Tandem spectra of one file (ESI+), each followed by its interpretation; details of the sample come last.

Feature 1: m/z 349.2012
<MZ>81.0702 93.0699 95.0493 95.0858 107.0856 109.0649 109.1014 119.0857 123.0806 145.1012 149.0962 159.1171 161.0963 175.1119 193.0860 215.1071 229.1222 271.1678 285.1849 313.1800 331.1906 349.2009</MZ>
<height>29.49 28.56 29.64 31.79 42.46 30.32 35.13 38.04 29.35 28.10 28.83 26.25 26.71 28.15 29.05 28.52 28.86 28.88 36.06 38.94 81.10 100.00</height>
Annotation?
Ion C20H29O5+, likely [M+H]+ of C20H28O5; structure open. RT = 492 s

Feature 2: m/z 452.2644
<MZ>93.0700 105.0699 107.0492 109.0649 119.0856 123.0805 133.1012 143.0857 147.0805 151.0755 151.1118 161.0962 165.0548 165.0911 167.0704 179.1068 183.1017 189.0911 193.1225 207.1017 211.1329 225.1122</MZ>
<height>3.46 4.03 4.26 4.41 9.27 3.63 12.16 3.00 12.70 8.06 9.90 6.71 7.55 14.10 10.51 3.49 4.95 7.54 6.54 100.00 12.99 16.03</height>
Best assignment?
Ion C24H38NO7+, likely [M+NH4]+ of C24H34O7; structure open. RT = 498 s

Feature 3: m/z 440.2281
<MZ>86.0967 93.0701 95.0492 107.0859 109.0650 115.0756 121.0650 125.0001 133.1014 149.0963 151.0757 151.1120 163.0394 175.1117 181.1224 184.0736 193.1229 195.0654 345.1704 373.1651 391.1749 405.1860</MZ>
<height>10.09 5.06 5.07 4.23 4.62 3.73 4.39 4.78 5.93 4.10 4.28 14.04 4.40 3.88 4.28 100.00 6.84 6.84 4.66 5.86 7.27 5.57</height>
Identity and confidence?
Precursor ion composition C22H34NO8+; no structure assigned. RT = 499 s

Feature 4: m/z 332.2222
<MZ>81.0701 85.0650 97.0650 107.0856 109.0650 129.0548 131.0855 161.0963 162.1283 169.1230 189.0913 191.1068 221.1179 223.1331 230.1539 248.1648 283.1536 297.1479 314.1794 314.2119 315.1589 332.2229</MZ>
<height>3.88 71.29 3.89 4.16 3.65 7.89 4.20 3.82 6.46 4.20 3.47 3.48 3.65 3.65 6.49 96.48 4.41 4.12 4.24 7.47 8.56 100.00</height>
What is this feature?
Peaks explained: 314.2119 C20H28NO2+, 248.1648 C15H22NO2+, 129.0548 C6H9O3+, 85.0650 C5H9O+. Composition C20H30NO3+; not identified further. RT = 501 s

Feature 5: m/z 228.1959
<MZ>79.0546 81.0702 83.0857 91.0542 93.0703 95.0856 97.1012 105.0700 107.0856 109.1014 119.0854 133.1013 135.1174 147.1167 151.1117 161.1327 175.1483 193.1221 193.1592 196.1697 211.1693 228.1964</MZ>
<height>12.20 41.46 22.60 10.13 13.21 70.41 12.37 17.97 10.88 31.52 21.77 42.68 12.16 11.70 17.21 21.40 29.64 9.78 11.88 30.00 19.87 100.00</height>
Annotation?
Composition C13H26NO2+; not identified further. RT = 505 s

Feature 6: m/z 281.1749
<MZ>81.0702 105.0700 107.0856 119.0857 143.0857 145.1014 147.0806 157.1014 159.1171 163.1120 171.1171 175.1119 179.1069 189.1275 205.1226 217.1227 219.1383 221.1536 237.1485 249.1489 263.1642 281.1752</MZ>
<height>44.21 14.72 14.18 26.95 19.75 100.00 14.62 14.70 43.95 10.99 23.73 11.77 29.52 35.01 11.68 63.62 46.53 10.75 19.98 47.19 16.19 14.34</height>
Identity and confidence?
Composition C16H25O4+; not identified further. RT = 506 s.
Candidates for C16H24O4 [M+H]+, with the chance of each: 8% COCC1C(=O)OC2CC3(C)CCCC4(CO4)C3CC21 | 4% C=CC1CC(=O)C23OC1CC2(C)CCCC3(OC)OC | 3% C=C1C(OC)OC2OC3(C)CCC4C(C)CCC1C24O3 | 85% something else

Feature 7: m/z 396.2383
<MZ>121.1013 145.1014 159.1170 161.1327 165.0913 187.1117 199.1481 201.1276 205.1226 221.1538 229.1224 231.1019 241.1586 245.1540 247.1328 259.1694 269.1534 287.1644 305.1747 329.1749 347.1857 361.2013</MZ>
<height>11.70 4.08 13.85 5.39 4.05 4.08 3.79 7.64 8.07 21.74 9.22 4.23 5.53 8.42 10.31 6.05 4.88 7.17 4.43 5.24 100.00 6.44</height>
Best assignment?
Ion C21H34NO6+, likely [M+NH4]+ of C21H30O6; structure open. RT = 509 s

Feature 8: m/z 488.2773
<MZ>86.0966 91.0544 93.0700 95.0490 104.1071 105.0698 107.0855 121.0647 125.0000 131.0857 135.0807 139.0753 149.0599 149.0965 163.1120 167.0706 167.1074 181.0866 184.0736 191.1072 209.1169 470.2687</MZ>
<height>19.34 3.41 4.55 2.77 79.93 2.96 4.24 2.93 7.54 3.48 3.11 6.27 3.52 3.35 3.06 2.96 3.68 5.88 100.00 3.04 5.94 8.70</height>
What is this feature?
LPC 16:4, C24H42NO7P, [M+H]+; lysophosphatidylcholine by its class-specific fragments. RT = 512 s

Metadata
Source given for the study: Ocean Environmental Samples
Mass spectrometer: Q Exactive
This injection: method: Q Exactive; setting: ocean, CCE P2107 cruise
Data set: 220420 CCEP2107JA EnvMetabOrbi
Repository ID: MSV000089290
